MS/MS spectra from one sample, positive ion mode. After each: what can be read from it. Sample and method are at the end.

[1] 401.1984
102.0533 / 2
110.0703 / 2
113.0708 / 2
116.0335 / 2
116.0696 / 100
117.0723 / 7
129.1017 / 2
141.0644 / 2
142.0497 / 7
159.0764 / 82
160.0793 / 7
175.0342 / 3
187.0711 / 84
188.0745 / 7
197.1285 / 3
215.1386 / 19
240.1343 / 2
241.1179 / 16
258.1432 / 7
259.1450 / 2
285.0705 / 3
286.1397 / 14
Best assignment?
C17H29N4O7+; most likely C17H28N4O7 as [M+H]+. No structure assigned. Likely class: Carboxylic acids and derivatives. (p = 0.96). Elutes at 131 s.
Peaks: 286.1397 C12H20N3O5+; 258.1432 C11H20N3O4+; 241.1179 C11H17N2O4+; 215.1386 C10H19N2O3+; 187.0711 C7H11N2O4+; 159.0764 C6H11N2O3+; 142.0497 C6H8NO3+; 116.0696 C5H10NO2+

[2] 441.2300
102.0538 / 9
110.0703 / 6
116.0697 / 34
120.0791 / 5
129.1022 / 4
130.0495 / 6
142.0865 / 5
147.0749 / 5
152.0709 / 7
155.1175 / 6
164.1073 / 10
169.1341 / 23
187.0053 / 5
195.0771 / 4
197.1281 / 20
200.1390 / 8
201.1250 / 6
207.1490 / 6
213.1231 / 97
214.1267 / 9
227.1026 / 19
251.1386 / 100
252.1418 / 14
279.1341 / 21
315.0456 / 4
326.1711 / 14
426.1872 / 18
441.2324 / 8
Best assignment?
C20H33N4O7+; most likely C20H32N4O7 as [M+H]+. No structure assigned. (p = 0.98). Elutes at 137 s.
Peaks: 441.2324 C20H33N4O7+ precursor; 326.1711 C15H24N3O5+; 227.1026 C10H15N2O4+; 213.1231 C10H17N2O3+; 207.1490 C12H19N2O+; 201.1250 C14H17O+; 200.1390 C9H18N3O2+; 197.1281 C10H17N2O2+; 169.1341 C9H17N2O+; 164.1073 C10H14NO+; 155.1175 C8H15N2O+; 152.0709 C8H10NO2+; 147.0749 C5H11N2O3+; 142.0865 C7H12NO2+; 130.0495 C5H8NO3+; 116.0697 C5H10NO2+; 110.0703 C5H8N3+; 102.0538 C4H8NO2+

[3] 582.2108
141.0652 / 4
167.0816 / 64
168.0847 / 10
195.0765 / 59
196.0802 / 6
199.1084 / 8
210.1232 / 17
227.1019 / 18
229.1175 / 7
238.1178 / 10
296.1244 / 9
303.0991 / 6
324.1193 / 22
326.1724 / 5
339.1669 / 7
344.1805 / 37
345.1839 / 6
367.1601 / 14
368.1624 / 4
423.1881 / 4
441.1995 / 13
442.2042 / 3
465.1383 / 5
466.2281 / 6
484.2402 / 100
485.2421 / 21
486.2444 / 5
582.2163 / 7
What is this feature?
C21H37N5O12P+; most likely C21H36N5O12P as [M+H]+. No structure assigned. (p = 0.91). Elutes at 123 s.
Peaks: 582.2163 C21H37N5O12P+ precursor; 484.2402 C21H34N5O8+

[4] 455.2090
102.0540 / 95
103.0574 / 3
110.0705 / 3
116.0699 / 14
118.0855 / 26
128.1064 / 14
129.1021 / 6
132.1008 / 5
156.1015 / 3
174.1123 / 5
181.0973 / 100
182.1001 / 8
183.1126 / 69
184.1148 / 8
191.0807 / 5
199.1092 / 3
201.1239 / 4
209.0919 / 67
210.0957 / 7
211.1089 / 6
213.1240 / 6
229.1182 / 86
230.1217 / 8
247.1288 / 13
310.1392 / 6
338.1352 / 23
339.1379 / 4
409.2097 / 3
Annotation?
The ion is C20H31N4O8+. (p = 0.93). Elutes at 241 s.
Peaks: 209.0919 C10H13N2O3+; 191.0807 C10H11N2O2+; 183.1126 C9H15N2O2+; 181.0973 C9H13N2O2+; 174.1123 C8H16NO3+; 132.1008 C6H14NO2+; 129.1021 C6H13N2O+; 128.1064 C7H14NO+; 118.0855 C5H12NO2+; 116.0699 C5H10NO2+; 102.0540 C4H8NO2+

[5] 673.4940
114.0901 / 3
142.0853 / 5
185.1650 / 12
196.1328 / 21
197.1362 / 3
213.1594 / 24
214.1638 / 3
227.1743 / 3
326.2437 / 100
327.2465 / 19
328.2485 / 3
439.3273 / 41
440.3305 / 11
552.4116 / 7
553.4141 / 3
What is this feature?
C37H65N6O5+; most likely C37H64N6O5 as [M+H]+. No structure assigned. Likely class: Carboxylic acids and derivatives. (p = 0.98). Elutes at 476 s.
Ranked candidates for C37H64N6O5 [M+H]+: CNC(C(=O)NC(C(=O)N(C)C(C(=O)N(C)C(C(=O)N(C)C(C(=O)NCCc1ccccc1)C(C)C)C(C)C)C(C)C)C(C)C)C(C)C, p=50%; none of these, p=50%
Peaks: 213.1594 C11H21N2O2+; 196.1328 C11H18NO2+; 185.1650 C10H21N2O+; 142.0853 C7H12NO2+

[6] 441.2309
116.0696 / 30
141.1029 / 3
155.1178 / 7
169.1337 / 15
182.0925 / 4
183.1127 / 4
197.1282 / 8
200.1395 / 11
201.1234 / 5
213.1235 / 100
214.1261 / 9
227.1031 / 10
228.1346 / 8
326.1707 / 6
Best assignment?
C20H33N4O7+; most likely C20H32N4O7 as [M+H]+. No structure assigned. (p = 0.99). Elutes at 218 s.
Peaks: 326.1707 C15H24N3O5+; 213.1235 C10H17N2O3+; 201.1234 C9H17N2O3+; 197.1282 C10H17N2O2+; 183.1127 C9H15N2O2+; 182.0925 C8H12N3O2+; 169.1337 C9H17N2O+; 155.1178 C8H15N2O+; 116.0696 C5H10NO2+

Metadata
Sample origin: Photorhabdus or Xenorhabdus
Acquired on: impact
Preparation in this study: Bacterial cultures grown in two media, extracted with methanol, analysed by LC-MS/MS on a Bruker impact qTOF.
Method: Bruker impact qTOF LC-MS/MS
Material: bacterial culture extract
Extract: methanol
Title: PhotoXeno Thai screen
Repository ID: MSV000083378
